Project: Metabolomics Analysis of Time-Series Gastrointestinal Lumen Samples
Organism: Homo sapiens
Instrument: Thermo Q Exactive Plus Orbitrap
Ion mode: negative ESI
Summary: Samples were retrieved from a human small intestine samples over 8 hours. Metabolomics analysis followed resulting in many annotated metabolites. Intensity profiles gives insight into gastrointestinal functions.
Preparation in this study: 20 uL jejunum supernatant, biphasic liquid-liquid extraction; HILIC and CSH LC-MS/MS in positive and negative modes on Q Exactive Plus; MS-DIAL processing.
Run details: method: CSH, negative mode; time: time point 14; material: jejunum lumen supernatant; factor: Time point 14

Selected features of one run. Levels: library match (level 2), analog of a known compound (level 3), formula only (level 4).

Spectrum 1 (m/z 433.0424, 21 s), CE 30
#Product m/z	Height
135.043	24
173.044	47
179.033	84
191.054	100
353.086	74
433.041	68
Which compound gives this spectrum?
C16H17O12S-; most likely C16H18O12S as [M-H]-. No structure assigned. Likely class: Organooxygen compounds.
Fragment ions: 433.041: precursor | 353.086: C16H17O9- (SO3 lost) | 191.054: C7H11O6- | 179.033: C9H7O4- | 173.044: C7H9O5- | 135.043: C8H7O2-

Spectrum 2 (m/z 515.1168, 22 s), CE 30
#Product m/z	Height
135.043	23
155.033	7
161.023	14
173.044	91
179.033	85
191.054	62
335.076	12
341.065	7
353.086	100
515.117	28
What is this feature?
Neutral formula C25H24O12 ([M-H]-); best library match 3,4-di-O-caffeoylquinic acid, SMILES O=C(C=Cc1ccc(O)c(O)c1)OC1CC(O)(C(=O)O)CC(O)C1OC(=O)C=Cc1ccc(O)c(O)c1. (Organooxygen compounds).
Fragment ions: 515.117: precursor | 353.086: C16H17O9- | 335.076: C16H15O8- | 191.054: C7H11O6- quinate | 179.033: C9H7O4- caffeate | 173.044: C7H9O5- | 161.023: C9H5O3- (piece *C(=O)C=Cc1ccc(O)c(O)c1) | 155.033: C7H7O4- | 135.043: C8H7O2- (piece *C=Cc1ccc(O)c(O)c1)

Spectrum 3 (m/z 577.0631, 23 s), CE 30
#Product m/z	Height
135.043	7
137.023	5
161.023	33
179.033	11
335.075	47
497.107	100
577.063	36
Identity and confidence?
C25H21O14S-; most likely C25H22O14S as [M-H]-. No structure assigned.
Structure candidates for C25H22O14S [M-H]-, most likely first: O=C(C=Cc1ccc(OS(=O)(=O)O)c(O)c1)OC1CC2(O)CC(OC2=O)C1OC(=O)C=Cc1ccc(O)c(O)c1 (in silico) 0.04 | O=C(C=Cc1ccc(O)c(O)c1)OC1C=C(C(=O)O)CC(OC(=O)C=Cc2ccc(OS(=O)(=O)O)c(O)c2)C1O (in silico) 0.03 | O=C(C=Cc1ccc(O)c(OS(=O)(=O)O)c1)OC1CC2(O)CC(OC2=O)C1OC(=O)C=Cc1ccc(O)c(O)c1 (in silico) 0.03 | not listed 0.90
Fragment ions: 577.063: precursor | 497.107: C25H21O11- (SO3 lost) | 335.075: C16H15O8- | 179.033: C9H7O4- | 161.023: C9H5O3- | 137.023: C7H5O3- | 135.043: C8H7O2-

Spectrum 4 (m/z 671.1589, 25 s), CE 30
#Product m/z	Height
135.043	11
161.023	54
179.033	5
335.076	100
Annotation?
Composition C32H31O16-; not identified further. Likely class: Cinnamic acids and derivatives.
Fragment ions: 335.076: C16H15O8- | 179.033: C9H7O4- | 161.023: C9H5O3- | 135.043: C8H7O2-

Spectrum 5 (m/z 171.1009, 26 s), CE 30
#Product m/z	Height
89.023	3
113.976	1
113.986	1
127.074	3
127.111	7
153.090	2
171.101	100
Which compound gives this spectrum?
Composition C9H15O3-; not identified further.
Fragment ions: 171.101: precursor | 153.090: C9H13O2- (H2O lost) | 127.111: C8H15O- (CO2 lost) | 127.074: C7H11O2- (C2H4O lost) | 89.023: C3H5O3- (C6H10 lost)

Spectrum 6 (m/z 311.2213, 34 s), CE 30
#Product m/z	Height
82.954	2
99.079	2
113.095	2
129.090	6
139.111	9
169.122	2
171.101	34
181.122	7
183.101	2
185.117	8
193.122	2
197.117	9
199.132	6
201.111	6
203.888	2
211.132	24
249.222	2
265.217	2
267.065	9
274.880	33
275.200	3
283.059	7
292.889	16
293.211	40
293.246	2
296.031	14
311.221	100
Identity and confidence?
C18H31O4-; most likely C18H32O4 as [M-H]-. No structure assigned.
Structure candidates for C18H32O4 [M-H]-, most likely first: CCCCCC1OC1CC1OC1CCCCCCCC(=O)O 0.09 | not listed 0.91
Fragment ions: 311.221: precursor | 293.211: C18H29O3- (H2O lost) | 275.200: C18H27O2- (2 H2O lost) | 265.217: C17H29O2- (CH2O2 lost) | 249.222: C17H29O- (CH2O3 lost) | 211.132: C12H19O3- | 201.111: C10H17O4- | 199.132: C11H19O3- | 197.117: C11H17O3- | 193.122: C12H17O2- | 185.117: C10H17O3- | 183.101: C10H15O3- | 181.122: C11H17O2- | 171.101: C9H15O3- | 169.122: C10H17O2- | 139.111: C9H15O-

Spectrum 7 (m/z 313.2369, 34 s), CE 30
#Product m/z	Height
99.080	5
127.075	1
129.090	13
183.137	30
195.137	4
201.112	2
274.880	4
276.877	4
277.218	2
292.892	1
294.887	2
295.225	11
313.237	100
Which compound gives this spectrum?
[M-H]- of FA 18:1;O2, C18H34O4; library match, given at the level the spectrum supports. Compound class: fatty acid.
Fragment ions: 313.237: precursor | 295.225: C18H31O3- (H2O lost) | 195.137: C12H19O2- | 183.137: C11H19O2- | 129.090: C7H13O2- | 127.075: C7H11O2- | 99.080: C6H11O-

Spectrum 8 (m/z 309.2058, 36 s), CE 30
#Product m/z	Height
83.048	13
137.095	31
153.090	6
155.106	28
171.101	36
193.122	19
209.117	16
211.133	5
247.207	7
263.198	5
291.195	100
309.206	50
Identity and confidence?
Composition C18H29O4-; not identified further. Likely class: Fatty Acyls.
Fragment ions: 309.206: precursor | 291.195: C18H27O3- (H2O lost) | 263.198: C17H27O2- (CH2O2 lost) | 211.133: C12H19O3- (C6H10O lost) | 209.117: C12H17O3- | 193.122: C12H17O2- | 171.101: C9H15O3- | 155.106: C9H15O2- | 153.090: C9H13O2-

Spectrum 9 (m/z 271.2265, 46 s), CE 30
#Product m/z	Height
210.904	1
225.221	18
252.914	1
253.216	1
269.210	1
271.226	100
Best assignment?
Composition C16H31O3-; not identified further. Likely class: Fatty Acyls.
Fragment ions: 271.226: precursor | 253.216: C16H29O2- (H2O lost) | 225.221: C15H29O- (CH2O2 lost)

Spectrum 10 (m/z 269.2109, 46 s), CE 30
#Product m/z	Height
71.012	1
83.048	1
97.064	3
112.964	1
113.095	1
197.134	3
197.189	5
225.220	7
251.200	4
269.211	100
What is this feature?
Composition C16H29O3-; not identified further. Likely class: Fatty Acyls.
Fragment ions: 269.211: precursor | 251.200: C16H27O2- (H2O lost) | 225.220: C15H29O- (CO2 lost) | 197.189: C13H25O- (C3H4O2 lost) | 97.064: C6H9O-

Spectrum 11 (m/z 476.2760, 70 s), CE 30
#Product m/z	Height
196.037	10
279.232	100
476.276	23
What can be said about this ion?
C23H43NO7P-; most likely C23H44NO7P as [M-H]-. No structure assigned. Likely class: Glycerophospholipids.
Fragment ions: 476.276: precursor | 279.232: C18H31O2- | 196.037: C5H11NO5P-

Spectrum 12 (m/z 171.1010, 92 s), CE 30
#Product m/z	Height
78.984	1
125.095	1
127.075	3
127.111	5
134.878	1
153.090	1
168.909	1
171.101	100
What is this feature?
Composition C9H15O3-; not identified further.
Fragment ions: 171.101: precursor | 153.090: C9H13O2- (H2O lost) | 127.111: C8H15O- (CO2 lost) | 127.075: C7H11O2- (C2H4O lost) | 125.095: C8H13O- (CH2O2 lost)
